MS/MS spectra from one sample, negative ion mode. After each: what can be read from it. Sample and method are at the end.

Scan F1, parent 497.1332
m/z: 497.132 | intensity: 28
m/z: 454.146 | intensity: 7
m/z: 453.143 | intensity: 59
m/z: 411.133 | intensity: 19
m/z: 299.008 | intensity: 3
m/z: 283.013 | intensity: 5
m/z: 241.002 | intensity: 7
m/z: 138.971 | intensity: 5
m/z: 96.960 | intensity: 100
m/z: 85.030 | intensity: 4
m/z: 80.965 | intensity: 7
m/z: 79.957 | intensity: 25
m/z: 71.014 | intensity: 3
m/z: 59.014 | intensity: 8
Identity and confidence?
Likely formula C19H30O13S ([M-H]-, ion C19H29O13S-). CE 27.5.
Peak formulas, by exact mass: m/z 59.014 C2H3O2- | m/z 80.965 HO3S- | m/z 85.030 C4H5O2- | m/z 96.960 HO4S- | m/z 138.971 C2H3O5S- | m/z 241.002 C6H9O8S- | m/z 283.013 C8H11O9S- | m/z 411.133 C16H27O10S- | m/z 453.143 C18H29O11S- | m/z 497.132 C19H29O13S- (precursor)

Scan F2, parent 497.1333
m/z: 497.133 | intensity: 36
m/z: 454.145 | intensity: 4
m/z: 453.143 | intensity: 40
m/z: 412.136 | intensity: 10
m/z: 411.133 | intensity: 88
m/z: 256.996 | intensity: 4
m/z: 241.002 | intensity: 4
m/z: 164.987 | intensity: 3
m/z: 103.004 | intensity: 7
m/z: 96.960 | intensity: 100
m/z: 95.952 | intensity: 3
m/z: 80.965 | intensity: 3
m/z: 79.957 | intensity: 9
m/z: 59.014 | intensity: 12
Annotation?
Likely formula C19H30O13S ([M-H]-, ion C19H29O13S-). CE 27.5.
Peak formulas, by exact mass: m/z 59.014 C2H3O2- | m/z 96.960 HO4S- | m/z 103.004 C3H3O4- | m/z 241.002 C6H9O8S- | m/z 411.133 C16H27O10S- | m/z 453.143 C18H29O11S- | m/z 497.133 C19H29O13S- (precursor)

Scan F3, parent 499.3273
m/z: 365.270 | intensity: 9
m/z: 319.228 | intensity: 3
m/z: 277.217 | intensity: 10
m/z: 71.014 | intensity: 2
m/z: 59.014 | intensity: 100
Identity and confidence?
Ion formula probably C27H47O8-. CE 27.5.
Peak formulas, by exact mass: m/z 59.014 C2H3O2- | m/z 277.217 C18H29O2- | m/z 365.270 C22H37O4-

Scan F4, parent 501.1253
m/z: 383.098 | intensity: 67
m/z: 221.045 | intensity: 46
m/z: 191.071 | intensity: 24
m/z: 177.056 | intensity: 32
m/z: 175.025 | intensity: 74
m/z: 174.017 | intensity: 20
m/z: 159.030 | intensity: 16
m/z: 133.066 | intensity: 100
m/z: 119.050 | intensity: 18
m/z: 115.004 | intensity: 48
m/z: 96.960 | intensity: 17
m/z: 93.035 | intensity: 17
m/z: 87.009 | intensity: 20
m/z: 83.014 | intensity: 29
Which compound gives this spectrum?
The ion is C21H25O14-. CE 27.5.
Peak formulas, by exact mass: m/z 83.014 C4H3O2- | m/z 87.009 C3H3O3- | m/z 93.035 C6H5O- | m/z 115.004 C4H3O4- | m/z 119.050 C8H7O- | m/z 133.066 C9H9O- | m/z 159.030 C6H7O5- | m/z 174.017 C6H6O6-• | m/z 175.025 C6H7O6- | m/z 177.056 C10H9O3- | m/z 191.071 C11H11O3- | m/z 221.045 C11H9O5- | m/z 383.098 C17H19O10-

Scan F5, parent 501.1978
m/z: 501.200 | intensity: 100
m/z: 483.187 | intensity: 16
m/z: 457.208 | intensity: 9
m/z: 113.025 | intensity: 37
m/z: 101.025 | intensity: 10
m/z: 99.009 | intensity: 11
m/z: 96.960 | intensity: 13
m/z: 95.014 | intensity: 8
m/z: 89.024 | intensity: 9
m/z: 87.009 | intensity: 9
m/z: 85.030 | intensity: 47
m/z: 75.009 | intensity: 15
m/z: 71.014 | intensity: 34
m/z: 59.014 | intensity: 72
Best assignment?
Likely formula C23H34O12 ([M-H]-, ion C23H33O12-). CE 27.5.
Peak formulas, by exact mass: m/z 59.014 C2H3O2- | m/z 71.014 C3H3O2- | m/z 75.009 C2H3O3- | m/z 85.030 C4H5O2- | m/z 87.009 C3H3O3- | m/z 89.024 C3H5O3- | m/z 95.014 C5H3O2- | m/z 99.009 C4H3O3- | m/z 101.025 C4H5O3- | m/z 113.025 C5H5O3- | m/z 457.208 C22H33O10- | m/z 483.187 C23H31O11- | m/z 501.200 C23H33O12- (precursor)

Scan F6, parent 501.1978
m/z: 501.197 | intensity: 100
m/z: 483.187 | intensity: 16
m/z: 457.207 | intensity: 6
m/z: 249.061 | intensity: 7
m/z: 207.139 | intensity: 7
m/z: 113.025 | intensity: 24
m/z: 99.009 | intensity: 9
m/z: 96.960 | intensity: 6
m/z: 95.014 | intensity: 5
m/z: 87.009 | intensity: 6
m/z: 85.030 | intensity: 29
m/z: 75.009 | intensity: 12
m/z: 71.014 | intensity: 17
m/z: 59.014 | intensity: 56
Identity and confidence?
Likely formula C23H34O12 ([M-H]-, ion C23H33O12-). CE 27.5.
Peak formulas, by exact mass: m/z 59.014 C2H3O2- | m/z 71.014 C3H3O2- | m/z 75.009 C2H3O3- | m/z 85.030 C4H5O2- | m/z 87.009 C3H3O3- | m/z 95.014 C5H3O2- | m/z 99.009 C4H3O3- | m/z 113.025 C5H5O3- | m/z 207.139 C13H19O2- | m/z 249.061 C9H13O8- | m/z 457.207 C22H33O10- | m/z 483.187 C23H31O11- | m/z 501.197 C23H33O12- (precursor)

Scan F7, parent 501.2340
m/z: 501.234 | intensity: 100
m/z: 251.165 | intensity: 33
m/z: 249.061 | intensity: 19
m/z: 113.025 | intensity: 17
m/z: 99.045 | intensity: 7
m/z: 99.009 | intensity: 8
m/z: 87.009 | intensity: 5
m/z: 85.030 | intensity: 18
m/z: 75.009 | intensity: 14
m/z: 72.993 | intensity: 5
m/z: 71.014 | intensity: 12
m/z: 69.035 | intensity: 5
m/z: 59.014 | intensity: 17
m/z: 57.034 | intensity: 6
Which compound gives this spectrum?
The ion is C24H37O11-. CE 27.5.
Peak formulas, by exact mass: m/z 57.034 C3H5O- | m/z 59.014 C2H3O2- | m/z 69.035 C4H5O- | m/z 71.014 C3H3O2- | m/z 72.993 C2HO3- | m/z 75.009 C2H3O3- | m/z 85.030 C4H5O2- | m/z 87.009 C3H3O3- | m/z 99.009 C4H3O3- | m/z 99.045 C5H7O2- | m/z 113.025 C5H5O3- | m/z 249.061 C9H13O8- | m/z 251.165 C15H23O3- | m/z 501.234 C24H37O11- (precursor)

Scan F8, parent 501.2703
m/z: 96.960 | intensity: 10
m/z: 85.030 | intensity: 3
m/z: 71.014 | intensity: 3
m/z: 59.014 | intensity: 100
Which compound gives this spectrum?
No confident match or formula. CE 27.5.

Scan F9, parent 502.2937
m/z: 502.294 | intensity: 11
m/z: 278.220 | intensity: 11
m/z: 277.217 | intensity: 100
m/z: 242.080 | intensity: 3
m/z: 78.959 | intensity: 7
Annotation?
Likely formula C25H46NO7P ([M-H]-, ion C25H45NO7P-). CE 27.5.
Chance of each structure for C25H46NO7P [M-H]-: CCC=CCC=CCC=CCCCCCCCC(=O)OCC(O)COP(=O)(O)OCCN(C)C: 0.43 | something else: 0.57
Peak formulas, by exact mass: m/z 78.959 O3P- | m/z 277.217 C18H29O2- | m/z 502.294 C25H45NO7P- (precursor)

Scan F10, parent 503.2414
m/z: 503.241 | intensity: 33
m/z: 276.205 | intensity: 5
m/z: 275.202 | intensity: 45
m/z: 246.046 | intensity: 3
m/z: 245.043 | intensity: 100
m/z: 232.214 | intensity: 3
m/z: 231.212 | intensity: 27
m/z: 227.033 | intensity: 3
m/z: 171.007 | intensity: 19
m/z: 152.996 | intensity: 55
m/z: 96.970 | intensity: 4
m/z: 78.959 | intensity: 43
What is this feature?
lysophosphatidylglycerol; LPG 18:4; C24H41O9P; [M-H]-. CE 27.5.
Peak formulas, by exact mass: m/z 78.959 O3P- | m/z 152.996 C3H6O5P- | m/z 171.007 C3H8O6P- | m/z 231.212 C17H27- | m/z 245.043 C6H14O8P- | m/z 275.202 C18H27O2- | m/z 503.241 C24H40O9P- (precursor)

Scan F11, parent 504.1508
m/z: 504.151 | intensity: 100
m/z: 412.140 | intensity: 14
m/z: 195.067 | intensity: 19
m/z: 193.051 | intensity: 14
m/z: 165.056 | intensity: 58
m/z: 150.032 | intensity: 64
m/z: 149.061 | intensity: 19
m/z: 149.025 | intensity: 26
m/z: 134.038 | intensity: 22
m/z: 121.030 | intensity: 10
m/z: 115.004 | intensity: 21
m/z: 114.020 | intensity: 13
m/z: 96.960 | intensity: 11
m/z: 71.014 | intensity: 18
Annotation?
Best formula C24H27NO11 as [M-H]-; not identified further. CE 27.5.
Peak formulas, by exact mass: m/z 71.014 C3H3O2- | m/z 114.020 C4H4NO3- | m/z 115.004 C4H3O4- | m/z 121.030 C7H5O2- | m/z 134.038 C8H6O2-• | m/z 149.025 C8H5O3- | m/z 149.061 C9H9O2- | m/z 150.032 C8H6O3-• | m/z 165.056 C9H9O3- | m/z 193.051 C10H9O4- | m/z 195.067 C10H11O4- | m/z 412.140 C22H22NO7- | m/z 504.151 C24H26NO11- (precursor)

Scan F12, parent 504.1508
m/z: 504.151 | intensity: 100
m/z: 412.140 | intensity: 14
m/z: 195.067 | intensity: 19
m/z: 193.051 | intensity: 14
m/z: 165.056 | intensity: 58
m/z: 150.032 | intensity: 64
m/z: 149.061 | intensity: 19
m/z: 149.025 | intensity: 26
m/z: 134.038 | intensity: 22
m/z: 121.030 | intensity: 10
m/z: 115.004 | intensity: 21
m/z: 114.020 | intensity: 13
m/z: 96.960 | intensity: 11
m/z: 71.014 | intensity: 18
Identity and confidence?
Formula C24H27NO11 ([M-H]-), rings plus double bonds: 12. No structure assigned. CE 27.5.
Peak formulas, by exact mass: m/z 71.014 C3H3O2- | m/z 114.020 C4H4NO3- | m/z 115.004 C4H3O4- | m/z 121.030 C7H5O2- | m/z 134.038 C8H6O2-• | m/z 149.025 C8H5O3- | m/z 149.061 C9H9O2- | m/z 150.032 C8H6O3-• | m/z 165.056 C9H9O3- | m/z 193.051 C10H9O4- | m/z 195.067 C10H11O4- | m/z 412.140 C22H22NO7- | m/z 504.151 C24H26NO11- (precursor)

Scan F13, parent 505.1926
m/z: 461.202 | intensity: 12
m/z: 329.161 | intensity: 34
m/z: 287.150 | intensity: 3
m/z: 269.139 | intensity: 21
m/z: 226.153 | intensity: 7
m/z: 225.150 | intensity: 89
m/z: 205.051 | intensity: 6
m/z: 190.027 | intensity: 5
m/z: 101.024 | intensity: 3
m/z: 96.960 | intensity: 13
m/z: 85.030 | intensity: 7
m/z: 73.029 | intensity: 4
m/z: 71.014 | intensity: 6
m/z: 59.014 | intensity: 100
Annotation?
Ion formula probably C22H33O13-. CE 27.5.
Peak formulas, by exact mass: m/z 59.014 C2H3O2- | m/z 71.014 C3H3O2- | m/z 85.030 C4H5O2- | m/z 205.051 C11H9O4- | m/z 225.150 C13H21O3- | m/z 269.139 C14H21O5- | m/z 329.161 C16H25O7- | m/z 461.202 C21H33O11-

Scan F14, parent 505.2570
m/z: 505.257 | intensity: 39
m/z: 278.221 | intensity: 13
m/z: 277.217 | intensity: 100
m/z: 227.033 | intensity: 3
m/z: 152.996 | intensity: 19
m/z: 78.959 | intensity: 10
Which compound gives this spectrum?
Fragments are those of a lysophosphatidylglycerol. Mass fits LPG 18:3, C24H43O9P, as [M-H]-. CE 27.5.
Peak formulas, by exact mass: m/z 78.959 O3P- | m/z 152.996 C3H6O5P- | m/z 277.217 C18H29O2- | m/z 505.257 C24H42O9P- (precursor)

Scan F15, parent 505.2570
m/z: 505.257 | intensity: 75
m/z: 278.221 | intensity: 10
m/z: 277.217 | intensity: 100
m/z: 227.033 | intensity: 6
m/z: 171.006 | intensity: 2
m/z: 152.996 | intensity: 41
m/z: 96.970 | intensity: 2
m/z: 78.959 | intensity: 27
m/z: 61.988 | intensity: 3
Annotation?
Lipid: LPG 18:3 (C24H43O9P, [M-H]-). CE 27.5.
Peak formulas, by exact mass: m/z 78.959 O3P- | m/z 152.996 C3H6O5P- | m/z 227.033 C6H12O7P- | m/z 277.217 C18H29O2- | m/z 505.257 C24H42O9P- (precursor)

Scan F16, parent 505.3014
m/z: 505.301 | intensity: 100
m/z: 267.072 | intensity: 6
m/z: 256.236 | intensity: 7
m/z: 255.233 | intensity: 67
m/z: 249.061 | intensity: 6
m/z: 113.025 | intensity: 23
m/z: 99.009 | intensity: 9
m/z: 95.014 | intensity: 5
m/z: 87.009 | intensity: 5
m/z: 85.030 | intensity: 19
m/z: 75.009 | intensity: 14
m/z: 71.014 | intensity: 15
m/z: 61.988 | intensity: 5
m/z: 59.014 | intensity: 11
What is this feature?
Likely formula C25H46O10 ([M-H]-, ion C25H45O10-). CE 27.5.
Chance of each structure for C25H46O10 [M-H]-: CCCCCCCCCCCCCCCC(=O)OCC(O)COC1OC(C(=O)O)C(O)C(O)C1O (in silico): 0.09 | CCCCCCCCCCCCCCCC(=O)OCC(CO)OC1OC(C(=O)O)C(O)C(O)C1O (in silico): 0.05 | something else: 0.86
Peak formulas, by exact mass: m/z 59.014 C2H3O2- | m/z 71.014 C3H3O2- | m/z 75.009 C2H3O3- | m/z 85.030 C4H5O2- | m/z 87.009 C3H3O3- | m/z 95.014 C5H3O2- | m/z 99.009 C4H3O3- | m/z 113.025 C5H5O3- | m/z 249.061 C9H13O8- | m/z 255.233 C16H31O2- | m/z 267.072 C9H15O9- | m/z 505.301 C25H45O10- (precursor)

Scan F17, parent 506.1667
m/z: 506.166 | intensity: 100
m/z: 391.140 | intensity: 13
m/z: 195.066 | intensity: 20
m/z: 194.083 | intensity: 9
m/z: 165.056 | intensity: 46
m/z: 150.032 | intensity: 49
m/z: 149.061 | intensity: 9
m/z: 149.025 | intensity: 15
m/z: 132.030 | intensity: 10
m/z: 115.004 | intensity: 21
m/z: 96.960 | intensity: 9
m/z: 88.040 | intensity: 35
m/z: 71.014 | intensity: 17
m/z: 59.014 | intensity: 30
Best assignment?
Formula only (level 4): C24H29NO11, [M-H]-. CE 27.5.
Peak formulas, by exact mass: m/z 59.014 C2H3O2- | m/z 71.014 C3H3O2- | m/z 88.040 C3H6NO2- | m/z 115.004 C4H3O4- | m/z 132.030 C4H6NO4- | m/z 149.025 C8H5O3- | m/z 149.061 C9H9O2- | m/z 150.032 C8H6O3-• | m/z 165.056 C9H9O3- | m/z 194.083 C10H12NO3- | m/z 195.066 C10H11O4- | m/z 391.140 C20H23O8- | m/z 506.166 C24H28NO11- (precursor)

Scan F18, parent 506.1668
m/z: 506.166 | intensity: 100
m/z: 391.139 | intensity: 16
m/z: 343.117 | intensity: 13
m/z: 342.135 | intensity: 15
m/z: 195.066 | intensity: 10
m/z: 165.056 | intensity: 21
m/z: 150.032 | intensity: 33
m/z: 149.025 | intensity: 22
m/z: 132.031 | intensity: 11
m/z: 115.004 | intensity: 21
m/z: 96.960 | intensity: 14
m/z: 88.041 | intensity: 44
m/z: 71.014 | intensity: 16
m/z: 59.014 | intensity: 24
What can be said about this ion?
Level 4: C24H29NO11 | [M-H]-. CE 27.5.
Peak formulas, by exact mass: m/z 59.014 C2H3O2- | m/z 71.014 C3H3O2- | m/z 88.041 C3H6NO2- | m/z 115.004 C4H3O4- | m/z 132.031 C4H6NO4- | m/z 149.025 C8H5O3- | m/z 150.032 C8H6O3-• | m/z 165.056 C9H9O3- | m/z 195.066 C10H11O4- | m/z 342.135 C19H20NO5- | m/z 391.139 C20H23O8- | m/z 506.166 C24H28NO11- (precursor)

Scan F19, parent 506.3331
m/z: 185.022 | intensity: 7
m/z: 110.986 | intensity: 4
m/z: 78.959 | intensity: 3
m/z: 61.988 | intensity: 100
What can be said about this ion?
No annotation. CE 27.5.

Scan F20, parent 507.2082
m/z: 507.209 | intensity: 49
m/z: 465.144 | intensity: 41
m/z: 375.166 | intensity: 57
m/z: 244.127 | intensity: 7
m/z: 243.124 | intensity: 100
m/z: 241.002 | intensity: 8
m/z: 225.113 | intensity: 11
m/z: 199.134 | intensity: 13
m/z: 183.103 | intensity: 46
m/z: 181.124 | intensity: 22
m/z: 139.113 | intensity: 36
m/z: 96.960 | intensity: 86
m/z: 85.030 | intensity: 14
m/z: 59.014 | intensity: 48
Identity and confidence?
Likely formula C22H36O13 ([M-H]-, ion C22H35O13-). CE 27.5.
Peak formulas, by exact mass: m/z 59.014 C2H3O2- | m/z 85.030 C4H5O2- | m/z 139.113 C9H15O- | m/z 181.124 C11H17O2- | m/z 183.103 C10H15O3- | m/z 199.134 C11H19O3- | m/z 225.113 C12H17O4- | m/z 243.124 C12H19O5- | m/z 375.166 C17H27O9- | m/z 507.209 C22H35O13- (precursor)

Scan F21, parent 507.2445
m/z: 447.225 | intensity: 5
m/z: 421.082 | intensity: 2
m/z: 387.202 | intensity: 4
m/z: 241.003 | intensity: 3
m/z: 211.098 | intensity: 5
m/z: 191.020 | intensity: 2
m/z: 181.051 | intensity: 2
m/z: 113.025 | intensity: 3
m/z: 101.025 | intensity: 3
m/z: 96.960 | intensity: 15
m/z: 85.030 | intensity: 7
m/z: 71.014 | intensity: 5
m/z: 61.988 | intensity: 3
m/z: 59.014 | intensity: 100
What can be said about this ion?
The ion is C23H39O12-. CE 27.5.
Peak formulas, by exact mass: m/z 59.014 C2H3O2- | m/z 71.014 C3H3O2- | m/z 85.030 C4H5O2- | m/z 211.098 C11H15O4- | m/z 387.202 C19H31O8- | m/z 447.225 C21H35O10-

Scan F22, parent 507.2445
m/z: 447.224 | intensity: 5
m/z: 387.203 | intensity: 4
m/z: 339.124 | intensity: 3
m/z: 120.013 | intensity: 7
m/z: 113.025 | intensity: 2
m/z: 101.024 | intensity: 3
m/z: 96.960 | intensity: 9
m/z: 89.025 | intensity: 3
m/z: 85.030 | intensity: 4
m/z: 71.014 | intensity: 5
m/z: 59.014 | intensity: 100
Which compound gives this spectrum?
The ion is C23H39O12-. CE 27.5.
Peak formulas, by exact mass: m/z 59.014 C2H3O2- | m/z 71.014 C3H3O2- | m/z 447.224 C21H35O10-

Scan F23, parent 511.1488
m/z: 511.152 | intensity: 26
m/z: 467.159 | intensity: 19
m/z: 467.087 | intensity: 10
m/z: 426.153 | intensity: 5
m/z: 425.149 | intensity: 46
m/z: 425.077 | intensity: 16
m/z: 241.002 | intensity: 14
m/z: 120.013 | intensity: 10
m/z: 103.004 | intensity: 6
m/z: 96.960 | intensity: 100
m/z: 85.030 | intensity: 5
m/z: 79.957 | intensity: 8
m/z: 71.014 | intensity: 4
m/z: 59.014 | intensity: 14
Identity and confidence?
Likely formula C20H32O13S ([M-H]-, ion C20H31O13S-). CE 27.5.
Peak formulas, by exact mass: m/z 59.014 C2H3O2- | m/z 85.030 C4H5O2- | m/z 96.960 HO4S- | m/z 103.004 C3H3O4- | m/z 241.002 C6H9O8S- | m/z 425.077 C15H21O12S- | m/z 425.149 C17H29O10S- | m/z 467.087 C17H23O13S- | m/z 467.159 C19H31O11S- | m/z 511.152 C20H31O13S- (precursor)

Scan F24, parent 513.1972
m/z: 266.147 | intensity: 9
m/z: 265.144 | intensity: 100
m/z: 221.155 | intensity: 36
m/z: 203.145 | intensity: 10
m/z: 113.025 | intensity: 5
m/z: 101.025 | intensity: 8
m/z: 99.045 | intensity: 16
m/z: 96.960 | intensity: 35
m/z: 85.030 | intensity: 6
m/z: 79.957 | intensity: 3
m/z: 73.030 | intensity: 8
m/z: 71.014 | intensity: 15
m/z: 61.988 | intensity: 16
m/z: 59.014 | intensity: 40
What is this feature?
The ion is C24H33O12-. CE 27.5.
Peak formulas, by exact mass: m/z 59.014 C2H3O2- | m/z 71.014 C3H3O2- | m/z 73.030 C3H5O2- | m/z 85.030 C4H5O2- | m/z 99.045 C5H7O2- | m/z 101.025 C4H5O3- | m/z 113.025 C5H5O3- | m/z 203.145 C14H19O- | m/z 221.155 C14H21O2- | m/z 265.144 C15H21O4-

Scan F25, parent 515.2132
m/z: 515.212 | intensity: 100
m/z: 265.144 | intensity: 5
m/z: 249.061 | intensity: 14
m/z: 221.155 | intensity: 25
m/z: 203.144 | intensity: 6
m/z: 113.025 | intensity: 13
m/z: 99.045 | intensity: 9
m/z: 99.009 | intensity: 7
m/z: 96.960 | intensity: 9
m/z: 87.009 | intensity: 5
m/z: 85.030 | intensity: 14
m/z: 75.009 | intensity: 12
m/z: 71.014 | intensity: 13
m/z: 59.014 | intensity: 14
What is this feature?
The ion is C24H35O12-. CE 27.5.
Peak formulas, by exact mass: m/z 59.014 C2H3O2- | m/z 71.014 C3H3O2- | m/z 75.009 C2H3O3- | m/z 85.030 C4H5O2- | m/z 87.009 C3H3O3- | m/z 99.009 C4H3O3- | m/z 99.045 C5H7O2- | m/z 113.025 C5H5O3- | m/z 203.144 C14H19O- | m/z 221.155 C14H21O2- | m/z 249.061 C9H13O8- | m/z 265.144 C15H21O4- | m/z 515.212 C24H35O12- (precursor)

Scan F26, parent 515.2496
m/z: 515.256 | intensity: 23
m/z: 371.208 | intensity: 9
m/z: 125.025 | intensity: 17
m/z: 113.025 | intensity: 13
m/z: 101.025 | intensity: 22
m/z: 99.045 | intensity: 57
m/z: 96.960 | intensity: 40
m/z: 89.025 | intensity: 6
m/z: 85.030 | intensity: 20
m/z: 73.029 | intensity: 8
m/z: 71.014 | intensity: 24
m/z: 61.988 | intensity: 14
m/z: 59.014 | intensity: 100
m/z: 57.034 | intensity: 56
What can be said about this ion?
The ion is C25H39O11-. Class: Saccharolipids. CE 27.5.
Peak formulas, by exact mass: m/z 57.034 C3H5O- | m/z 59.014 C2H3O2- | m/z 71.014 C3H3O2- | m/z 73.029 C3H5O2- | m/z 85.030 C4H5O2- | m/z 89.025 C3H5O3- | m/z 99.045 C5H7O2- | m/z 101.025 C4H5O3- | m/z 113.025 C5H5O3- | m/z 125.025 C6H5O3- | m/z 371.208 C19H31O7- | m/z 515.256 C25H39O11- (precursor)

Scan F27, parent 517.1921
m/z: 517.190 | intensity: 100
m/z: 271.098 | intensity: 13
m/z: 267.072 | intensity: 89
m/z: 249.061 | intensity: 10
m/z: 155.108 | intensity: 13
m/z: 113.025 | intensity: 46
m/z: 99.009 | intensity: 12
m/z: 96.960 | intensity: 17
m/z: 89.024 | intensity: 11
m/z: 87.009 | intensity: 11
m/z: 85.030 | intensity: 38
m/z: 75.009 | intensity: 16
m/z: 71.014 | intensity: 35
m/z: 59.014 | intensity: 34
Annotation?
Likely formula C23H34O13 ([M-H]-, ion C23H33O13-). CE 27.5.
Peak formulas, by exact mass: m/z 59.014 C2H3O2- | m/z 71.014 C3H3O2- | m/z 75.009 C2H3O3- | m/z 85.030 C4H5O2- | m/z 87.009 C3H3O3- | m/z 89.024 C3H5O3- | m/z 99.009 C4H3O3- | m/z 113.025 C5H5O3- | m/z 155.108 C9H15O2- | m/z 249.061 C9H13O8- | m/z 267.072 C9H15O9- | m/z 271.098 C16H15O4- | m/z 517.190 C23H33O13- (precursor)

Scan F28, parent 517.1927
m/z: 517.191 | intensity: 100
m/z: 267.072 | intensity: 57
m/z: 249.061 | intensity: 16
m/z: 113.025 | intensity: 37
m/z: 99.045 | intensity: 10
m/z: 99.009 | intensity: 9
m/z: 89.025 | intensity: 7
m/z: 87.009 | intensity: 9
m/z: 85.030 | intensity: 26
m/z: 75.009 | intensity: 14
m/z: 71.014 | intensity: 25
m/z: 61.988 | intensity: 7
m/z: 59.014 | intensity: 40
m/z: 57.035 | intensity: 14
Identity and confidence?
The ion is C23H33O13-. CE 27.5.
Peak formulas, by exact mass: m/z 57.035 C3H5O- | m/z 59.014 C2H3O2- | m/z 71.014 C3H3O2- | m/z 75.009 C2H3O3- | m/z 85.030 C4H5O2- | m/z 87.009 C3H3O3- | m/z 89.025 C3H5O3- | m/z 99.009 C4H3O3- | m/z 99.045 C5H7O2- | m/z 113.025 C5H5O3- | m/z 249.061 C9H13O8- | m/z 267.072 C9H15O9- | m/z 517.191 C23H33O13- (precursor)

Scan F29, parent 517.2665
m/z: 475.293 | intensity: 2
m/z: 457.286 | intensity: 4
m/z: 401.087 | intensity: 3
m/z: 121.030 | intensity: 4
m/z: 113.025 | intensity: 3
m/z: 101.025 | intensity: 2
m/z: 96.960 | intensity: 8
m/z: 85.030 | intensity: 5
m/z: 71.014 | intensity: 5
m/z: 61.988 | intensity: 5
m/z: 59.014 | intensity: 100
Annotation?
The ion is C25H41O11-. CE 27.5.
Peak formulas, by exact mass: m/z 59.014 C2H3O2- | m/z 71.014 C3H3O2- | m/z 85.030 C4H5O2-

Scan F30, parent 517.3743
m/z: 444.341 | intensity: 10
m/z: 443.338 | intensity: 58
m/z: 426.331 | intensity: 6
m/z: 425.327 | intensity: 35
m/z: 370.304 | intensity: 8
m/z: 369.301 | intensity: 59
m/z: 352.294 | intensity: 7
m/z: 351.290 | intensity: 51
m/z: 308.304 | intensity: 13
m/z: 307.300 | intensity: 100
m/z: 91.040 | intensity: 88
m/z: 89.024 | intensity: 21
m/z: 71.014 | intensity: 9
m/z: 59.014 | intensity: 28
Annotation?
The ion is C28H53O8-. Class: Glycerolipids. CE 27.5.
Peak formulas, by exact mass: m/z 59.014 C2H3O2- | m/z 71.014 C3H3O2- | m/z 89.024 C3H5O3- | m/z 91.040 C3H7O3- | m/z 307.300 C21H39O- | m/z 351.290 C22H39O3- | m/z 369.301 C22H41O4- | m/z 425.327 C25H45O5- | m/z 443.338 C25H47O6-

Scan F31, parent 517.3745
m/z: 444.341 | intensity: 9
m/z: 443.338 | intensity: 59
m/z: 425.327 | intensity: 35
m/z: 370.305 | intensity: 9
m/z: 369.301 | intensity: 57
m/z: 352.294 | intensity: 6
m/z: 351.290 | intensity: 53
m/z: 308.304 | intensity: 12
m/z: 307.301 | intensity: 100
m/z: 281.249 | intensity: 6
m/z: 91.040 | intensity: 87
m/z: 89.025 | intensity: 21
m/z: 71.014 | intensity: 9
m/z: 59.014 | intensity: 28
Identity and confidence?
The ion is C28H53O8-. CE 27.5.
Peak formulas, by exact mass: m/z 59.014 C2H3O2- | m/z 71.014 C3H3O2- | m/z 89.025 C3H5O3- | m/z 91.040 C3H7O3- | m/z 281.249 C18H33O2- | m/z 307.301 C21H39O- | m/z 351.290 C22H39O3- | m/z 369.301 C22H41O4- | m/z 425.327 C25H45O5- | m/z 443.338 C25H47O6-

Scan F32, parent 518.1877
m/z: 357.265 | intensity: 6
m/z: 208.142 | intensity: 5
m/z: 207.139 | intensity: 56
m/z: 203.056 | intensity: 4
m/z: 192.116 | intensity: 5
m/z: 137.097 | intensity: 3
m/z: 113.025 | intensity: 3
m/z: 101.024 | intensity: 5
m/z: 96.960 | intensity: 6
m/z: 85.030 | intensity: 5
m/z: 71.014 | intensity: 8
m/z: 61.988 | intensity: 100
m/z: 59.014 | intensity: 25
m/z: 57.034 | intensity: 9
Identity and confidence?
Ion formula probably C22H32NO13-. CE 27.5.
Peak formulas, by exact mass: m/z 57.034 C3H5O- | m/z 59.014 C2H3O2- | m/z 71.014 C3H3O2- | m/z 85.030 C4H5O2- | m/z 101.024 C4H5O3- | m/z 207.139 C13H19O2-

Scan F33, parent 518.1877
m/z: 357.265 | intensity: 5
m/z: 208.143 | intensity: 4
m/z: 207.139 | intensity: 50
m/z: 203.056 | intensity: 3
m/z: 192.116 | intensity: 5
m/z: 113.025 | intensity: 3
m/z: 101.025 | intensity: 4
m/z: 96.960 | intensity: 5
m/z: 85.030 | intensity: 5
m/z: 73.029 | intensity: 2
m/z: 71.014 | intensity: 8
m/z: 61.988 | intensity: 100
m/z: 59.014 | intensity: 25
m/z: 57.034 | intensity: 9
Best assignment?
Ion formula probably C22H32NO13-. CE 27.5.
Peak formulas, by exact mass: m/z 57.034 C3H5O- | m/z 59.014 C2H3O2- | m/z 71.014 C3H3O2- | m/z 85.030 C4H5O2- | m/z 101.025 C4H5O3- | m/z 207.139 C13H19O2-

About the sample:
Study organism: Pithecellobium dulce
Mass spectrometer: Q Exactive
Dataset: Reference metabolome of Pithecellobium dulce, several tissues, redundant spectra removed
